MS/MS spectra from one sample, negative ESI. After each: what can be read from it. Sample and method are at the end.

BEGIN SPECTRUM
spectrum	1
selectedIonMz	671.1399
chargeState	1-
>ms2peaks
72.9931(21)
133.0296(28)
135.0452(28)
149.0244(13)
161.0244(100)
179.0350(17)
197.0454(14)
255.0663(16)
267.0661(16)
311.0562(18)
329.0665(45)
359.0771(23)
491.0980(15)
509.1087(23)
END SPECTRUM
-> Ion formula C35H27O14-; adduct and structure open. Collision energy 27.5.
Assigned peaks: m/z 72.9931 C2HO3- | m/z 133.0296 C8H5O2- | m/z 135.0452 C8H7O2- | m/z 149.0244 C8H5O3- | m/z 161.0244 C9H5O3- | m/z 179.0350 C9H7O4- | m/z 197.0454 C9H9O5- | m/z 255.0663 C15H11O4- | m/z 267.0661 C16H11O4- | m/z 311.0562 C17H11O6- | m/z 329.0665 C17H13O7- | m/z 359.0771 C18H15O8- | m/z 509.1087 C26H21O11- (C9H6O3 lost)

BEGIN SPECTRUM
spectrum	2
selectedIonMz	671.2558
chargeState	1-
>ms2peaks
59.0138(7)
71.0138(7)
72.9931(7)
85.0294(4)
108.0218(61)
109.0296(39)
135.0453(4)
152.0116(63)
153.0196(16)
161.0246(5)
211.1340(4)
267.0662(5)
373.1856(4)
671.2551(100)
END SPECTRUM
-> C31H43O16-; most likely C31H44O16 as [M-H]-. No structure assigned. Collision energy 27.5.
Assigned peaks: m/z 59.0138 C2H3O2- | m/z 71.0138 C3H3O2- | m/z 72.9931 C2HO3- | m/z 85.0294 C4H5O2- | m/z 108.0218 C6H4O2-• | m/z 109.0296 C6H5O2- | m/z 135.0453 C8H7O2- | m/z 152.0116 C7H4O4-• | m/z 153.0196 C7H5O4- | m/z 161.0246 C9H5O3- | m/z 211.1340 C12H19O3- | m/z 267.0662 C16H11O4- | m/z 671.2551 C31H43O16- (precursor)

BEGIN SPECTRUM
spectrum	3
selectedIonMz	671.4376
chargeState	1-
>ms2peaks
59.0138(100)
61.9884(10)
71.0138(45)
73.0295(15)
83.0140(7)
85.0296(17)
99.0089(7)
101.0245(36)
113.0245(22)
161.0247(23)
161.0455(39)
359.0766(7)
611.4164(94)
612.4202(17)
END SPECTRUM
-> C36H63O11-; most likely C34H60O9 as [M+CH3COO]-. No structure assigned. Collision energy 27.5.
Assigned peaks: m/z 59.0138 C2H3O2- | m/z 71.0138 C3H3O2- | m/z 73.0295 C3H5O2- | m/z 83.0140 C4H3O2- | m/z 85.0296 C4H5O2- | m/z 99.0089 C4H3O3- | m/z 101.0245 C4H5O3- | m/z 113.0245 C5H5O3- | m/z 161.0247 C9H5O3- | m/z 161.0455 C6H9O5- | m/z 611.4164 C34H59O9- (C2H4O2 lost)

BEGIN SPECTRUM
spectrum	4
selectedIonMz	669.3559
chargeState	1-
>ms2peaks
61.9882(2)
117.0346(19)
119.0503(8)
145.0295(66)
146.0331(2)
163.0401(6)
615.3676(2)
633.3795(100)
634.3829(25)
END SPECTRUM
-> C39H54ClO7-; most likely C39H54O7 as [M+Cl]-. No structure assigned. Collision energy 27.5.
Assigned peaks: m/z 117.0346 C8H5O- | m/z 119.0503 C8H7O- | m/z 145.0295 C9H5O2- | m/z 163.0401 C9H7O3- | m/z 633.3795 C39H53O7- (HCl lost)
Chance of each structure for C39H54O7 [M+Cl]-: 3-O-trans-p-coumaroyltormentic acid, CC1CCC2(C(=O)O)CCC3(C)C(=CCC4C5(C)CC(O)C(OC(=O)C=Cc6ccc(O)cc6)C(C)(C)C5CCC43C)C2C1(C)O, p=0.10 | 3-O-Coumaroylarjunolic acid, CC1(C)CCC2(C(=O)O)CCC3(C)C(=CCC4C5(C)CC(O)C(OC(=O)C=Cc6ccc(O)cc6)C(C)(CO)C5CCC43C)C2C1, p=0.06 | 3-O-Coumaroylasiatic acid, CC1CCC2(C(=O)O)CCC3(C)C(=CCC4C5(C)CC(O)C(OC(=O)C=Cc6ccc(O)cc6)C(C)(CO)C5CCC43C)C2C1C, p=0.06 | not listed, p=0.78

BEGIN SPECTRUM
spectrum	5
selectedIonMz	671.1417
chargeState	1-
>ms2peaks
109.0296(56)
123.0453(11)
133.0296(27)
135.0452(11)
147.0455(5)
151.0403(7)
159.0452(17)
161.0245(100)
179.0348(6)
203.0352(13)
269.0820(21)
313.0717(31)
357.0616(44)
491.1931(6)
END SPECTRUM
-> Ion formula C35H27O14-; adduct and structure open. Collision energy 27.5.
Assigned peaks: m/z 109.0296 C6H5O2- | m/z 123.0453 C7H7O2- | m/z 133.0296 C8H5O2- | m/z 135.0452 C8H7O2- | m/z 147.0455 C9H7O2- | m/z 151.0403 C8H7O3- | m/z 159.0452 C10H7O2- | m/z 161.0245 C9H5O3- | m/z 179.0348 C9H7O4- | m/z 203.0352 C11H7O4- | m/z 269.0820 C16H13O4- | m/z 313.0717 C17H13O6- | m/z 357.0616 C18H13O8-

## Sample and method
Organism listed for the study: Perilla frutescens
MS platform: Q Exactive
Title: Reference metabolome of Perilla frutescens, several tissues, redundant spectra removed
